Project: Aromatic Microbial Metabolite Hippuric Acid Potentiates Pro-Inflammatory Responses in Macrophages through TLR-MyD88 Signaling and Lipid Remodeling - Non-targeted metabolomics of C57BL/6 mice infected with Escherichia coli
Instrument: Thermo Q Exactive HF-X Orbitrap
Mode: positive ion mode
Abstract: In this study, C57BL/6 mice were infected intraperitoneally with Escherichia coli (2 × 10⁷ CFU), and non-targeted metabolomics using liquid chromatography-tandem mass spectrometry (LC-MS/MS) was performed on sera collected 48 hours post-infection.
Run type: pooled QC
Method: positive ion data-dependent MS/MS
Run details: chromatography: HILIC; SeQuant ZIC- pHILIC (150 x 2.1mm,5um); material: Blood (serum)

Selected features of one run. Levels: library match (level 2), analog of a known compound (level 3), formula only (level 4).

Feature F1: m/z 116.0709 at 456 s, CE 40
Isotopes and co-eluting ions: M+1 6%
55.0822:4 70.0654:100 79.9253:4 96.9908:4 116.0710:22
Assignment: Composition C5H10NO2+; not identified further. Class: Carboxylic acids and derivatives. Possibly formed in the source.
Annotated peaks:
- 70.0654 C4H8N+ loss of CH2O2
- 116.0710 precursor

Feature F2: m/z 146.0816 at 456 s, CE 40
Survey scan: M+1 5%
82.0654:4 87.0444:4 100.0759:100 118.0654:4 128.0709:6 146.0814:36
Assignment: Likely formula C6H11NO3 ([M+H]+, ion C6H12NO3+). Class: Carboxylic acids and derivatives.
Annotated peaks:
- 82.0654 C5H8N+ loss of CH2O2 + H2O
- 87.0444 C4H7O2+ loss of C2H5NO
- 100.0759 C5H10NO+ loss of CH2O2
- 128.0709 C6H10NO2+ loss of H2O
- 146.0814 precursor

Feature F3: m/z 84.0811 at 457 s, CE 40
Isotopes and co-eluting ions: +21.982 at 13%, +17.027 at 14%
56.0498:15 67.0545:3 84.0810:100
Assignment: Composition C5H10N+; not identified further. Possibly formed in the source.
Annotated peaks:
- 56.0498 C3H6N+ loss of C2H4
- 67.0545 C5H7+ loss of NH3
- 84.0810 precursor

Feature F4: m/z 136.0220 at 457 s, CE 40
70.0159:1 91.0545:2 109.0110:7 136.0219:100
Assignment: Composition C7H6NS+; not identified further.
Annotated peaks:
- 109.0110 C6H5S+ loss of HCN
- 136.0219 precursor

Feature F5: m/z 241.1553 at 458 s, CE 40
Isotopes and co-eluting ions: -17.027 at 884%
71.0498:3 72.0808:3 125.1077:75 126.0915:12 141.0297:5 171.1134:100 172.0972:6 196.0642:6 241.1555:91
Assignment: Composition C12H21N2O3+; not identified further. Class: Carboxylic acids and derivatives.
Annotated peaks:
- 125.1077 C7H13N2+
- 126.0915 C7H12NO+
- 141.0297 C5H5N2O3+
- 171.1134 C8H15N2O2+ loss of C4H6O
- 172.0972 C8H14NO3+ loss of C4H7N
- 241.1555 precursor

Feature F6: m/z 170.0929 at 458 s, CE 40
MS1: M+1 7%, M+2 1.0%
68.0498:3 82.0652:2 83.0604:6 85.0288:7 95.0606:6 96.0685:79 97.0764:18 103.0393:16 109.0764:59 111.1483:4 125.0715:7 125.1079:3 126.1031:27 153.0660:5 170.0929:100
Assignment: [M+H]+ of 3-methylhistidine (C7H11N3O2); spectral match. Cn1cncc1CC(N)C(=O)O Alternative with the same formula: 1-Methyl-L-histidine (Cn1cnc(CC(N)C(=O)O)c1). (Carboxylic acids and derivatives).
Annotated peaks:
- 68.0498 C4H6N+
- 82.0652 C5H8N+ loss of C2H4N2O2
- 83.0604 C4H7N2+ loss of C3H5NO2
- 95.0606 C5H7N2+ loss of C2H5NO2
- 97.0764 C5H9N2+ loss of C2H3NO2
- 109.0764 C6H9N2+ loss of CH3NO2
- 125.0715 C6H9N2O+ loss of CH3NO
- 126.1031 C6H12N3+ loss of CO2
- 153.0660 C7H9N2O2+ loss of NH3
- 170.0929 precursor

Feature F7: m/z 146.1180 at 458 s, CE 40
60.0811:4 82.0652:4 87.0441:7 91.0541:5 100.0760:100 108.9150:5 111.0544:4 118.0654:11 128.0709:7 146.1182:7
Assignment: Composition C7H16NO2+; not identified further.
Annotated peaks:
- 60.0811 C3H10N+ loss of C4H6O2
- 82.0652 C5H8N+ loss of C2H8O2
- 87.0441 C4H7O2+ loss of C3H9N
- 100.0760 C5H10NO+ loss of C2H6O
- 146.1182 precursor

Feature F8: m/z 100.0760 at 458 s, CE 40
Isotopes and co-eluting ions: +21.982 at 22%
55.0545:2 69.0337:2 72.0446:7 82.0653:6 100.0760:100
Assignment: Composition C5H10NO+; not identified further.
Annotated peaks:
- 55.0545 C4H7+ loss of CH3NO
- 69.0337 C4H5O+ loss of CH5N
- 72.0446 C3H6NO+ loss of C2H4
- 82.0653 C5H8N+ loss of H2O
- 100.0760 precursor

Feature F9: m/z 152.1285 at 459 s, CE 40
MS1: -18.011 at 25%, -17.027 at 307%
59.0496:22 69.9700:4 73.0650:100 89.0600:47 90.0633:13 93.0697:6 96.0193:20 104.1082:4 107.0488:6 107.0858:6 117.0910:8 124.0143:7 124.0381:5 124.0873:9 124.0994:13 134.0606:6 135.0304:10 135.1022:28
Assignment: Composition C6H18NO3+; not identified further. Another ion of the same compound would help confirm this.
Annotated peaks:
- 59.0496 C3H7O+ loss of C3H11NO2
- 73.0650 C4H9O+ loss of C2H9NO2
- 89.0600 C4H9O2+ loss of C2H9NO
- 117.0910 C6H13O2+ loss of H2O + NH3
- 135.1022 C6H15O3+ loss of NH3

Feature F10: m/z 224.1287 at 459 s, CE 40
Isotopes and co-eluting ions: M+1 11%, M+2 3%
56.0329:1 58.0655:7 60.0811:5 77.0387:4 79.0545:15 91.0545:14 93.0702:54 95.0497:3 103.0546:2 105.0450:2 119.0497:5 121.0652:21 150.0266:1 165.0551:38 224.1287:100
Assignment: Composition C12H18NO3+; not identified further.
Annotated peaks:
- 58.0655 C3H8N+
- 60.0811 C3H10N+
- 77.0387 C6H5+
- 79.0545 C6H7+
- 91.0545 C7H7+
- 93.0702 C7H9+
- 95.0497 C6H7O+
- 119.0497 C8H7O+
- 121.0652 C8H9O+
- 165.0551 C9H9O3+ loss of C3H9N
- 224.1287 precursor
Possible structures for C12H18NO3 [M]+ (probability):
- tyrosine betaine, C[N+](C)(C)C(Cc1ccc(O)cc1)C(=O)O, p=0.10
- C[N+](C)(C)CC(OC(=O)O)c1ccccc1 (in silico), p=0.05
- none of these, p=0.85

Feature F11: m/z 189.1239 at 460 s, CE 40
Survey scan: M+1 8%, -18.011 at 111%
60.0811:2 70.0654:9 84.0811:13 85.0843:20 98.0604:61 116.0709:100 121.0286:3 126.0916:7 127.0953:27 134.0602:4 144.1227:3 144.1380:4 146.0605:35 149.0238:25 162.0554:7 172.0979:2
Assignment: Composition C8H17N2O3+; not identified further. Class: Carboxylic acids and derivatives.
Annotated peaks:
- 70.0654 C4H8N+
- 84.0811 C5H10N+
- 98.0604 C5H8NO+ loss of C3H9NO2
- 116.0709 C5H10NO2+ loss of C3H7NO
- 126.0916 C7H12NO+ loss of CH5NO2

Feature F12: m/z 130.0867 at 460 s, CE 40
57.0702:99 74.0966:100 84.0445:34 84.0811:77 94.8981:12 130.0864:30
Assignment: Likely formula C6H11NO2 ([M+H]+, ion C6H12NO2+).
Annotated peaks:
- 57.0702 C4H9+ loss of C2H3NO2
- 74.0966 C4H12N+ loss of C2O2
- 84.0445 C4H6NO+ loss of C2H6O
- 84.0811 C5H10N+ loss of CH2O2
- 130.0864 precursor
Possible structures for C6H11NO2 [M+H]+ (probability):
- Pipecolic acid, O=C(O)C1CCCCN1, p=0.20
- cycloleucine, NC1(C(=O)O)CCCC1, p=0.04
- 2-imino-3-methylpentanoic acid, CCC(C)C(=N)C(=O)O, p=0.04
- N-(2-methylpropyl)-2-oxoacetamide, CC(C)CNC(=O)C=O, p=0.03
- none of these, p=0.69

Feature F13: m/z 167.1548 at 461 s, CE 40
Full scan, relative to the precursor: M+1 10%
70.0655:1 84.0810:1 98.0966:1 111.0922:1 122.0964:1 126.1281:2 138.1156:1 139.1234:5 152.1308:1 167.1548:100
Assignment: Composition C10H19N2+; not identified further.
Annotated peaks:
- 70.0655 C4H8N+ loss of C6H11N
- 84.0810 C5H10N+ loss of C5H9N
- 98.0966 C6H12N+ loss of C4H7N
- 111.0922 C6H11N2+ loss of C4H8
- 122.0964 C8H12N+ loss of C2H7N
- 126.1281 C8H16N+ loss of C2H3N
- 139.1234 C8H15N2+ loss of C2H4
- 167.1548 precursor

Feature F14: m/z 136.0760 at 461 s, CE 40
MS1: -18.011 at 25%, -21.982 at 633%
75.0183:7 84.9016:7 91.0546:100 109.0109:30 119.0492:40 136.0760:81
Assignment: Composition C8H10NO+; not identified further. Possibly formed in the source.
Annotated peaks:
- 91.0546 C7H7+ loss of CH3NO
- 119.0492 C8H7O+ loss of NH3
- 136.0760 precursor

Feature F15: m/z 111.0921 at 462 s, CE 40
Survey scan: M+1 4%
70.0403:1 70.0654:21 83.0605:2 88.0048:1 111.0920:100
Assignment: Composition C6H11N2+; not identified further.
Annotated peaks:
- 70.0654 C4H8N+ loss of C2H3N
- 83.0605 C4H7N2+ loss of C2H4
- 111.0920 precursor

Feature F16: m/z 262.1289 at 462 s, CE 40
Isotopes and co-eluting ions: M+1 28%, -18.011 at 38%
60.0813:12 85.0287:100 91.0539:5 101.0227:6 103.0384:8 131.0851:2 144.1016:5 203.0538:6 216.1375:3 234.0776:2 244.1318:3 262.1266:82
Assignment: Lipid CAR 4:1;O2 (C11H19NO6, [M+H]+), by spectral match. Compound class: acylcarnitine.
Annotated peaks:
- 60.0813 C3H10N+
- 85.0287 C4H5O2+
- 101.0227 C4H5O3+
- 103.0384 C4H7O3+
- 144.1016 C7H14NO2+
- 262.1266 precursor

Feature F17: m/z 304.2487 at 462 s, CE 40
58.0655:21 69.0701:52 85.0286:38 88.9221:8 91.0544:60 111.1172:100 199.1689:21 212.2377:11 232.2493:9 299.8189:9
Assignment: Composition C16H34NO4+; not identified further.
Annotated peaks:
- 69.0701 C5H9+
- 85.0286 C4H5O2+
- 91.0544 C7H7+
- 111.1172 C8H15+
- 199.1689 C12H23O2+
- 212.2377 C14H30N+ loss of C2H4O4

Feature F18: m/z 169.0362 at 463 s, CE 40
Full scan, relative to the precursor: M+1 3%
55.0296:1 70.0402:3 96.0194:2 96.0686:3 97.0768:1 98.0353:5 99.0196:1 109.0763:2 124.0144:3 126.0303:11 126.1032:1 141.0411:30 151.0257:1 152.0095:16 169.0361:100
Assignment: C5H4N4O3, seen as [M+H]+. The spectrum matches Uric acid, O=c1[nH]c(=O)c2[nH]c(=O)[nH]c2[nH]1 (MSI level 2). Class: Imidazopyrimidines.
Annotated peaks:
- 96.0194 C3H2N3O+ loss of C2H3NO2
- 98.0353 C3H4N3O+ loss of C2HNO2
- 124.0144 C4H2N3O2+ loss of CH3NO
- 126.0303 C4H4N3O2+ loss of HNCO
- 141.0411 C4H5N4O2+ loss of CO
- 151.0257 C5H3N4O2+ loss of H2O
- 169.0361 precursor

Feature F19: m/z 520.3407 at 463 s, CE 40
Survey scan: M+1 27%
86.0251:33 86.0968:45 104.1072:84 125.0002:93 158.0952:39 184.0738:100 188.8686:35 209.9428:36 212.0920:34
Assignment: lysophosphatidylcholine; LPC 18:2; C26H50NO7P; [M+H]+.
Annotated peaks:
- 86.0968 C5H12N+
- 104.1072 C5H14NO+
- 125.0002 C2H6O4P+
- 184.0738 C5H15NO4P+
- 212.0920 C10H14NO4+

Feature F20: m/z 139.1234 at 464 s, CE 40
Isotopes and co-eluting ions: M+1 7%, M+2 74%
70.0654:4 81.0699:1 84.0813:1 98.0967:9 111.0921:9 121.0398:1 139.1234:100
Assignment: Composition C8H15N2+; not identified further.
Annotated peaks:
- 70.0654 C4H8N+ loss of C4H7N
- 81.0699 C6H9+ loss of C2H6N2
- 84.0813 C5H10N+ loss of C3H5N
- 98.0967 C6H12N+ loss of C2H3N
- 111.0921 C6H11N2+ loss of C2H4
- 139.1234 precursor

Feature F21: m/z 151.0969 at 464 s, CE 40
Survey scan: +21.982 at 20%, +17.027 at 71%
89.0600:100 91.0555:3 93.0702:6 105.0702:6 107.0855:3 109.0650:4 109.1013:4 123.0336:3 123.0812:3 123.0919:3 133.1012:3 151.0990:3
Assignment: Likely formula C6H14O4 ([M+H]+, ion C6H15O4+). Class: Organooxygen compounds.
Annotated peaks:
- 89.0600 C4H9O2+ loss of C2H6O2
Possible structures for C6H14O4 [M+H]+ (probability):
- Triethylene glycol, OCCOCCOCCO, p=0.51
- none of these, p=0.49

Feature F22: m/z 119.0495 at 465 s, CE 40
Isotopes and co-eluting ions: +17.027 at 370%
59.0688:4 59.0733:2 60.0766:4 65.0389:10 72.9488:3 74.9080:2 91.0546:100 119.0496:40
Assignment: Composition C8H7O+; not identified further.
Annotated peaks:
- 65.0389 C5H5+ loss of C3H2O
- 91.0546 C7H7+ loss of CO
- 119.0496 precursor

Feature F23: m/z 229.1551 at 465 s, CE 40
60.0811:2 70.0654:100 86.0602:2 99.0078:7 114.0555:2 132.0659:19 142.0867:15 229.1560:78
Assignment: Composition C11H21N2O3+; not identified further.
Annotated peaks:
- 70.0654 C4H8N+
- 99.0078 C4H3O3+
- 132.0659 C5H10NO3+ loss of C6H11N
- 142.0867 C7H12NO2+ loss of C4H9NO
- 229.1560 precursor
Possible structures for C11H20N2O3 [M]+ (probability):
- Tmap, CC(C(=O)N1CCCC1C(=O)[O-])[N+](C)(C)C, p=0.30
- none of these, p=0.70

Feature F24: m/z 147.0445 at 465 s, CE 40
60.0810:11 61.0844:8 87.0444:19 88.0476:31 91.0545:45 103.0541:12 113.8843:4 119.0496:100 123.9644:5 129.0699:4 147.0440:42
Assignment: Composition C9H7O2+; not identified further.
Annotated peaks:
- 91.0545 C7H7+ loss of C2O2
- 103.0541 C8H7+ loss of CO2
- 119.0496 C8H7O+ loss of CO
- 147.0440 precursor

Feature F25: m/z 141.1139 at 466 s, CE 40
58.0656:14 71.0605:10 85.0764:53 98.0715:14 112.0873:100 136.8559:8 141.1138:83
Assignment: Methenamine, C6H12N4, [M+H]+, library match (level 2). SMILES C1N2CN3CN1CN(C2)C3. Compound class: Organoheterocyclic compounds / Triazinanes.
Annotated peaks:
- 58.0656 C3H8N+ loss of C3H5N3
- 71.0605 C3H7N2+ loss of C3H6N2
- 85.0764 C4H9N2+ loss of C2H4N2
- 98.0715 C4H8N3+ loss of C2H5N
- 112.0873 C5H10N3+ loss of CH3N
- 141.1138 precursor

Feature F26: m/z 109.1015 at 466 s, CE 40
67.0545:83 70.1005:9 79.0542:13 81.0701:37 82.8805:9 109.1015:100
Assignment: Composition C8H13+; not identified further.
Annotated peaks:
- 67.0545 C5H7+ loss of C3H6
- 79.0542 C6H7+ loss of C2H6
- 81.0701 C6H9+ loss of C2H4
- 109.1015 precursor

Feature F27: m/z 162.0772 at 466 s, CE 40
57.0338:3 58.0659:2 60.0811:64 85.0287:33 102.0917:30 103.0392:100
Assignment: Composition C6H12NO4+; not identified further.
Annotated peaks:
- 60.0811 C3H10N+
- 85.0287 C4H5O2+ loss of C2H7NO2
- 103.0392 C4H7O3+ loss of C2H5NO
Possible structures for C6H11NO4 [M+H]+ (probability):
- 3-aminoadipic acid, NC(CCC(=O)O)CC(=O)O, p=0.05
- Aminoadipate, NC(CCCC(=O)O)C(=O)O, p=0.04
- 6-amino-4-hydroxy-6-oxohexanoic acid, NC(=O)CC(O)CCC(=O)O, p=0.04
- none of these, p=0.87

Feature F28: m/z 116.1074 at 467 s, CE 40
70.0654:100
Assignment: Composition C6H14NO+; not identified further.
Annotated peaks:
- 70.0654 C4H8N+ loss of C2H6O

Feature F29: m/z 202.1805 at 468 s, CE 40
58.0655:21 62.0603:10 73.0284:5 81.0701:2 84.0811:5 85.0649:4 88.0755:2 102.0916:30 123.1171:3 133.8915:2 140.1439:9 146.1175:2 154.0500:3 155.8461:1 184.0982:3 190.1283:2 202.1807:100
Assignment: Likely formula C11H23NO2 ([M+H]+, ion C11H24NO2+).
Annotated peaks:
- 58.0655 C3H8N+
- 62.0603 C2H8NO+
- 73.0284 C3H5O2+
- 81.0701 C6H9+
- 84.0811 C5H10N+
- 85.0649 C5H9O+
- 88.0755 C4H10NO+
- 102.0916 C5H12NO+
- 123.1171 C9H15+ loss of C2H9NO2
- 140.1439 C9H18N+ loss of C2H6O2
- 146.1175 C7H16NO2+ loss of C4H8
- 202.1807 precursor
Possible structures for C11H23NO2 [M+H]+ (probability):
- 4-Hydroxy-1-(2-hydroxyethyl)-2,2,6,6-tetramethylpiperidine, CC1(C)CC(O)CC(C)(C)N1CCO, p=0.37
- 1-(1-hydroxyethyl)-2,2,6,6-tetramethylpiperidin-4-ol, CC(O)N1C(C)(C)CC(O)CC1(C)C, p=0.27
- none of these, p=0.36
